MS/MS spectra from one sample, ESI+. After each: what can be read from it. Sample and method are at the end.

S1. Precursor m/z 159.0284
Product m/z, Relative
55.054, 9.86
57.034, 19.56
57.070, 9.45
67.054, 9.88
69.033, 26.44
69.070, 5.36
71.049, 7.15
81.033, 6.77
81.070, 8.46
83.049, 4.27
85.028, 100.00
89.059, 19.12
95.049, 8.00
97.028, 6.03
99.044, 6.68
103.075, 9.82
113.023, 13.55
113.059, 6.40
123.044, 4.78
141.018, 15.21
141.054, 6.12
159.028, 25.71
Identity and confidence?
Ion formula C6H7O5+; adduct and structure open. Observed at 0.2 min.

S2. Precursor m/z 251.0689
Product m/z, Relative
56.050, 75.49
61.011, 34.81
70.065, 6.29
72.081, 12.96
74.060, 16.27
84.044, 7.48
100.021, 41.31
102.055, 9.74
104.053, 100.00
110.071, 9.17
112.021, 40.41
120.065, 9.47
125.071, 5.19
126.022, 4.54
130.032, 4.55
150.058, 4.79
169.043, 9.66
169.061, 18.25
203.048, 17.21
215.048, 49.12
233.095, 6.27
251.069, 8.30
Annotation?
Ion formula C8H15N2O5S+; adduct and structure open. Observed at 0.4 min.

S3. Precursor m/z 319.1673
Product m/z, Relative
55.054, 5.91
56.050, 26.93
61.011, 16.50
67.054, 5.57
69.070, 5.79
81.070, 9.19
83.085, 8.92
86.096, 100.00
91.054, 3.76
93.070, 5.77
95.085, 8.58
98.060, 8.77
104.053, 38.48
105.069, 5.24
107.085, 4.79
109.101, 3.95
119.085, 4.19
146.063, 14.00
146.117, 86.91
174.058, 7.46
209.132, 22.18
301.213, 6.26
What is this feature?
Likely formula C14H26N2O4S ([M+H]+, ion C14H27N2O4S+). Observed at 2.6 min.
Ranked candidates for C14H26N2O4S [M+H]+: COC(=O)C(CC(C)C)NC(=O)C(CCSC)NC(C)=O (in silico): 0.20; none of these: 0.80

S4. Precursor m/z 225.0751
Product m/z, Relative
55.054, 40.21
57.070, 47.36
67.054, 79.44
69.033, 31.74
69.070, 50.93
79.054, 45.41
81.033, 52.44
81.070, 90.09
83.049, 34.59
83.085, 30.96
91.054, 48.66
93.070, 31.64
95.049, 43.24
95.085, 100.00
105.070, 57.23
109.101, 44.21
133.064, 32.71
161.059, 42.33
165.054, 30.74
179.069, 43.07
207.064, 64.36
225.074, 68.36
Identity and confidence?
Peaks explained: 95.085 C7H11+, 81.070 C6H9+, 67.054 C5H7+. The ion is best explained as C11H13O5+. Observed at 0.1 min.

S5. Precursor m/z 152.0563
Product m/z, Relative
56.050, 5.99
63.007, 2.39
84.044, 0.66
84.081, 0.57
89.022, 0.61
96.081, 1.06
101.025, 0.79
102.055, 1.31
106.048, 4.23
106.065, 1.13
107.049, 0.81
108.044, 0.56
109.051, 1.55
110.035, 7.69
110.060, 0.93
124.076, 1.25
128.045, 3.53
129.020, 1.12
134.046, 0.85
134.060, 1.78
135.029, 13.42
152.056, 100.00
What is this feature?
Fragments: 135.029 C5H3N4O+, 134.046 C5H4N5+, 110.035 C4H4N3O+, 109.051 C4H5N4+, 56.050 C3H6N+. Ion formula C5H6N5O+; adduct and structure open. Likely class: Imidazopyrimidines. Observed at 0.5 min.

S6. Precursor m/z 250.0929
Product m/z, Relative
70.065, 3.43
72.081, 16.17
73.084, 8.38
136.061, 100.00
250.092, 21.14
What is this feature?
Tentative composition C10H12N5O3+. Observed at 0.6 min.
Ranked candidates for C10H11N5O3 [M+H]+: Nc1ncnc2c1ncn2C1OC(CO)C2OC21: 0.11; Nc1ncnc2c1ncn2C1OC(CO)=CC1O: 0.11; Nc1ncnc2c1ncn2C1C=C(O)C(CO)O1 (in silico): 0.06; none of these: 0.72

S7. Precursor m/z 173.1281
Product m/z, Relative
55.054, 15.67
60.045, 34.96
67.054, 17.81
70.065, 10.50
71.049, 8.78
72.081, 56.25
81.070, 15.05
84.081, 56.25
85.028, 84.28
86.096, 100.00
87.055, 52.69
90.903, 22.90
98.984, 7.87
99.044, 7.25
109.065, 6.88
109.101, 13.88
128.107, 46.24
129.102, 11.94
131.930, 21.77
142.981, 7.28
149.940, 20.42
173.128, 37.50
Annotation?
Ion formula C8H17N2O2+; adduct and structure open. May be an in-source fragment. Observed at 0.7 min.

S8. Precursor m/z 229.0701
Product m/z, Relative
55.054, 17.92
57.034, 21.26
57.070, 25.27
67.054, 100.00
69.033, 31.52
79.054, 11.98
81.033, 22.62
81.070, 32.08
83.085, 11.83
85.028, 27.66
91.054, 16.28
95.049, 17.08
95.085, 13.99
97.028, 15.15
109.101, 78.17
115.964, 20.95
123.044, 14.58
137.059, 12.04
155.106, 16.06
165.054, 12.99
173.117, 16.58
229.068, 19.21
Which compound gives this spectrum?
Fragments: 85.028 C4H5O2+, 81.070 C6H9+, 81.033 C5H5O+, 69.033 C4H5O+, 67.054 C5H7+, 57.070 C4H9+. Ion formula C10H13O6+; adduct and structure open. Observed at 0.1 min.

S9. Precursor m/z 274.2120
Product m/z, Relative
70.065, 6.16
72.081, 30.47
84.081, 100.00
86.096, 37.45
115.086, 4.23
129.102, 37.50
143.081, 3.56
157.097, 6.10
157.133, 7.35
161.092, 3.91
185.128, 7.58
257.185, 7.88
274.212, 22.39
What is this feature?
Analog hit: Lysyl-Isoleucine | CCC(C)C(NC(=O)C(N)CCCCN)C(=O)O | [M+H]+ | delta +14.0157 | +CH2. Ion C13H28N3O3+, neutral C13H27N3O3. The scaffold is a hypothesis. Observed at 0.8 min.

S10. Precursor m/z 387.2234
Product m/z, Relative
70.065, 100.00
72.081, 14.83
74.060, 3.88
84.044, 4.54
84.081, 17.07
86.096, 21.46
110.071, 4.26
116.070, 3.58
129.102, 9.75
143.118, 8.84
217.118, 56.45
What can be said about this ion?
Likely formula C17H30N4O6 ([M+H]+, ion C17H31N4O6+). Observed at 2.1 min.
Ranked candidates for C17H30N4O6 [M+H]+: CCC(C)C(NC(=O)CN)C(=O)N1CCCC1C(=O)NC(C(=O)O)C(C)O (in silico): 0.07; CC(C)CC(NC(=O)CN)C(=O)N1CCCC1C(=O)NC(C(=O)O)C(C)O (in silico): 0.03; none of these: 0.90

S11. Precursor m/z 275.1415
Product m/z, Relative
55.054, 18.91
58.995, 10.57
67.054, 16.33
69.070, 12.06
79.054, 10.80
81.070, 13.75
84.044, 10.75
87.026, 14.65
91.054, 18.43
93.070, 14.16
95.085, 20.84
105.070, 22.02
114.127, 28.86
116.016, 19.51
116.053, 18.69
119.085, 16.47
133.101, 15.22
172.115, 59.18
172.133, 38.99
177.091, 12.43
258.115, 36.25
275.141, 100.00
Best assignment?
Likely formula C12H22N2O3S ([M+H]+, ion C12H23N2O3S+). Observed at 2.6 min.
Ranked candidates for C12H22N2O3S [M+H]+: CCCCCCC1NC(C(=O)NCC(=O)O)CS1 (in silico): 0.19; none of these: 0.81

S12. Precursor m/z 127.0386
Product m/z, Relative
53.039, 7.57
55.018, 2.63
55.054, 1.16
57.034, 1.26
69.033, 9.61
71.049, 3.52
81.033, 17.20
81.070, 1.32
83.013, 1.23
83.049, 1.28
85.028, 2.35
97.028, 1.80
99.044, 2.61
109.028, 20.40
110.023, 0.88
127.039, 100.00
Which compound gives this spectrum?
Peaks explained: 109.028 C6H5O2+, 81.033 C5H5O+, 69.033 C4H5O+, 53.039 C4H5+. Level 3: related to the [M+H-H2O]+ ion of Monomethyl glutaric acid, COC(=O)CCCC(=O)O, with -H2 (-2.0157 Da). Ion formula C6H7O3+. Treat the relationship as a lead only. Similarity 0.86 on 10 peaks. Observed at 0.2 min.

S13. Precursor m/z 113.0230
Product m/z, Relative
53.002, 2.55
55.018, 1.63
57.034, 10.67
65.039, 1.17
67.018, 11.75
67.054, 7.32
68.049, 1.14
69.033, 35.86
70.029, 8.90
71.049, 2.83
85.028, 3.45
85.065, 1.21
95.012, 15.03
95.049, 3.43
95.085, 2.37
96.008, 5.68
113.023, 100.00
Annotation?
Ion formula C5H5O3+; adduct and structure open. Observed at 0.1 min.

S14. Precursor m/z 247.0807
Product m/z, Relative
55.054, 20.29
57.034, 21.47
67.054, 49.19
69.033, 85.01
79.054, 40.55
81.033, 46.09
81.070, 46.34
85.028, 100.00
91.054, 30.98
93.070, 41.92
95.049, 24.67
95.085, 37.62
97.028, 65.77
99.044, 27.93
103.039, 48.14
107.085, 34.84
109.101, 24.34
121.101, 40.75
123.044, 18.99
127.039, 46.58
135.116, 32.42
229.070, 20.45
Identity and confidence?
Formula C10H14O7 ([M+H]+), rings plus double bonds: 4. No structure assigned. Observed at 0.1 min.

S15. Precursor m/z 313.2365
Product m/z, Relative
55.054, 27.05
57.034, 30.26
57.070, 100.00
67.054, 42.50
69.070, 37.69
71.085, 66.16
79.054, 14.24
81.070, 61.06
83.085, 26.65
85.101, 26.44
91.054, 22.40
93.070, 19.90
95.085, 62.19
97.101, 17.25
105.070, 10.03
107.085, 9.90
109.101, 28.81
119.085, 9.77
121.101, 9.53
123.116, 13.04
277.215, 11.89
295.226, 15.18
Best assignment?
Ion formula C18H33O4+; adduct and structure open. Observed at 0.1 min.

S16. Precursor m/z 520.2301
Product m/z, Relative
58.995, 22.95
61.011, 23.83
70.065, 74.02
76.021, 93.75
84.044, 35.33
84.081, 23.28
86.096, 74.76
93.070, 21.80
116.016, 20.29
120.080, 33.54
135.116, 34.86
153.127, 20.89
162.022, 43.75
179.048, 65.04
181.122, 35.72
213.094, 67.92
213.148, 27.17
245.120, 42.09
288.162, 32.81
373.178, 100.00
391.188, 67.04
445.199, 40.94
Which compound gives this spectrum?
Likely formula C22H37N3O9S ([M+H]+, ion C22H38N3O9S+). Observed at 2.4 min.

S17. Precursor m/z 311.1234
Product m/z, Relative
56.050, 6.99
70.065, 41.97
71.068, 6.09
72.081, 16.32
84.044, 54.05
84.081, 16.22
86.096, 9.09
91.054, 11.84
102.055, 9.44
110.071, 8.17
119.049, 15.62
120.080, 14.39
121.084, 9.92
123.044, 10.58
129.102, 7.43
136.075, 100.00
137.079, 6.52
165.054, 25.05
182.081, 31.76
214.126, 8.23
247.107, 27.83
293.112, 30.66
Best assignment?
Fragment formulas: 136.075 C8H10NO+, 84.044 C4H6NO+, 70.065 C4H8N+. Glutamyltyrosine, NC(CCC(=O)NC(Cc1ccc(O)cc1)C(=O)O)C(=O)O or a close isomer (C14H18N2O6, [M+H]+). Observed at 0.6 min.
Ranked candidates for C14H18N2O6 [M+H]+: Glutamyltyrosine, NC(CCC(=O)NC(Cc1ccc(O)cc1)C(=O)O)C(=O)O: 0.44; alpha-Glutamyl-Tyrosine, NC(CCC(=O)O)C(=O)NC(Cc1ccc(O)cc1)C(=O)O: 0.06; none of these: 0.50

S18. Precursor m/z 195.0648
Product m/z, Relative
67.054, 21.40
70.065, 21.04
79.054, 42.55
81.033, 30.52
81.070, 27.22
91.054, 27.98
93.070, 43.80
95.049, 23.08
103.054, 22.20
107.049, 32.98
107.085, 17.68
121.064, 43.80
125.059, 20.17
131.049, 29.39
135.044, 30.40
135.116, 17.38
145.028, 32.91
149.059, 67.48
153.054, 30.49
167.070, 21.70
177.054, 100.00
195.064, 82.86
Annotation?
Fragments: 177.054 C10H9O3+, 149.059 C9H9O2+. Level 4: C10H10O4 | [M+H]+. Observed at 0.2 min.

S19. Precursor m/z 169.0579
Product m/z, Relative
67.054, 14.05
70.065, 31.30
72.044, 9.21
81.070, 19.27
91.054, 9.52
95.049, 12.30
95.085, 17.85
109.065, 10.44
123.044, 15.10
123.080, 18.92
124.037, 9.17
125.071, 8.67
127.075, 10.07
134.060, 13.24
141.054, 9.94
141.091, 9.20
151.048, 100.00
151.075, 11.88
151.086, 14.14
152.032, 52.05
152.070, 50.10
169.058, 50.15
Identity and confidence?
Likely formula C5H10N2O3 ([M+Na]+, ion C5H10N2NaO3+). Observed at 0.3 min.
Ranked candidates for C5H10N2O3 [M+Na]+: Glutamine, NC(=O)CCC(N)C(=O)O: 0.49; Isoglutamine, NC(=O)C(N)CCC(=O)O: 0.05; none of these: 0.46

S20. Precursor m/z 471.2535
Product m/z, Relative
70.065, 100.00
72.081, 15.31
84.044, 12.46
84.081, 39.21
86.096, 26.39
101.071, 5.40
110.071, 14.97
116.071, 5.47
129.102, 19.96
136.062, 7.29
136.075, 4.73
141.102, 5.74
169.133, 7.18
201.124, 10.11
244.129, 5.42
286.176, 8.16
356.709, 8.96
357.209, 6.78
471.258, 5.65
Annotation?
Likely formula C20H34N6O7 ([M+H]+, ion C20H35N6O7+). Likely class: Polypeptides. Observed at 0.9 min.
Ranked candidates for C20H34N6O7 [M+H]+: CCC(C)C(NC(=O)C(CC(N)=O)NC(=O)C1CCCN1)C(=O)NC(CCC(N)=O)C(=O)O (in silico): 0.07; CC(C)CC(NC(=O)C(CC(N)=O)NC(=O)C1CCCN1)C(=O)NC(CCC(N)=O)C(=O)O (in silico): 0.04; none of these: 0.89

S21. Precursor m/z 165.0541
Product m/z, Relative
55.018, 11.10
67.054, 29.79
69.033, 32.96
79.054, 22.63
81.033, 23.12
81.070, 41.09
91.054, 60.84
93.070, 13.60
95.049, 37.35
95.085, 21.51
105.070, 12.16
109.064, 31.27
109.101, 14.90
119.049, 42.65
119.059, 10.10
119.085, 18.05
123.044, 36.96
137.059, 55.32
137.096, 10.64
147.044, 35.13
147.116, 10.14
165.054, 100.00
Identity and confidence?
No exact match. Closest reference: 2-(hydroxymethyl)benzoic acid, O=C(O)c1ccccc1CO ([M+H]+ 153.0546), shifted by +12.0000 (+C). That gives C9H8O3 ([M+H]+). Treat the relationship as a lead only. Observed at 0.1 min.

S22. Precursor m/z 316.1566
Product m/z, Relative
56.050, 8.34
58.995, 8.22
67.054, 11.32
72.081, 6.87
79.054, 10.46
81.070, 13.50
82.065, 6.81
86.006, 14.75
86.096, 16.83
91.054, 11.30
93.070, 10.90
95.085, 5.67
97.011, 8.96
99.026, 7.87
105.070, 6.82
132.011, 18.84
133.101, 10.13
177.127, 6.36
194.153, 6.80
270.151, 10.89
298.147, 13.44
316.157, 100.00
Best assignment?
Likely formula C15H25NO4S ([M+H]+, ion C15H26NO4S+). Likely class: Carboxylic acids and derivatives. Observed at 2.5 min.
Ranked candidates for C15H25NO4S [M+H]+: O=C(O)CCCCCCC=CCCC1NC(C(=O)O)CS1 (in silico): 0.13; none of these: 0.87

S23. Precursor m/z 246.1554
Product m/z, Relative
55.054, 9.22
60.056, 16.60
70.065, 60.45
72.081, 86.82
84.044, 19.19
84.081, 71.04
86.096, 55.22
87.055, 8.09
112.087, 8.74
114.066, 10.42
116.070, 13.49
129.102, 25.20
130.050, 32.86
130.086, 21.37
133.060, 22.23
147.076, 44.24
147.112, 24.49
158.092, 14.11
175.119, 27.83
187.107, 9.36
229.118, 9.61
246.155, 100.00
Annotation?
Assigned ions: 84.081 C5H10N+, 72.081 C4H10N+. Likely formula C9H19N5O3 ([M+H]+, ion C9H20N5O3+). Observed at 0.3 min.
Ranked candidates for C9H19N5O3 [M+H]+: alanylarginine, CC(N)C(=O)NC(CCCN=C(N)N)C(=O)O: 0.15; Arginylalanine, CC(NC(=O)C(N)CCCNC(=N)N)C(=O)O: 0.08; none of these: 0.77

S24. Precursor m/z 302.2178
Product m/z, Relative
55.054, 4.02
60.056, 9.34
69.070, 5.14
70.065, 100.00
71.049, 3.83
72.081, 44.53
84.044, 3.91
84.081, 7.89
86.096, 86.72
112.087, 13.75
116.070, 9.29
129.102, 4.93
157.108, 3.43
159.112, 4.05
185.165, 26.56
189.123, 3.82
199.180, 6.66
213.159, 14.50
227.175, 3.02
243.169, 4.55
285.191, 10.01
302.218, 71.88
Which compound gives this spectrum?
Fragments: 213.159 C11H21N2O2+, 185.165 C10H21N2O+, 112.087 C5H10N3+, 86.096 C5H12N+, 72.081 C4H10N+, 70.065 C4H8N+. Likely formula C13H27N5O3 ([M+H]+, ion C13H28N5O3+). Observed at 1.0 min.

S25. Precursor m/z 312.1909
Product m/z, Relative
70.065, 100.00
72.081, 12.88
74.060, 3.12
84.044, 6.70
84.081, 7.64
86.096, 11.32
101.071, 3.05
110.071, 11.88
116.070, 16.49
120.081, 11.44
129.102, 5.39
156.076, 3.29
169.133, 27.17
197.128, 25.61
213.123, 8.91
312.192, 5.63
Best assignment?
Likely formula C15H25N3O4 ([M+H]+, ion C15H26N3O4+). Observed at 1.3 min.
Ranked candidates for C15H25N3O4 [M+H]+: Pro-Val-Pro, CC(C)C(NC(=O)C1CCCN1)C(=O)N1CCCC1C(=O)O: 0.30; Val-pro-pro, CC(C)C(N)C(=O)N1CCCC1C(=O)N1CCCC1C(=O)O: 0.12; none of these: 0.58

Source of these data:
Sample origin: Mus musculus
Instrument: Q Exactive
Method: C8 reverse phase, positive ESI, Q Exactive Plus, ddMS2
Health: uninfected
Stomach position: left
Material: stomach tissue
Time: 12 days
Project: Mice GIMap Stomach Positive
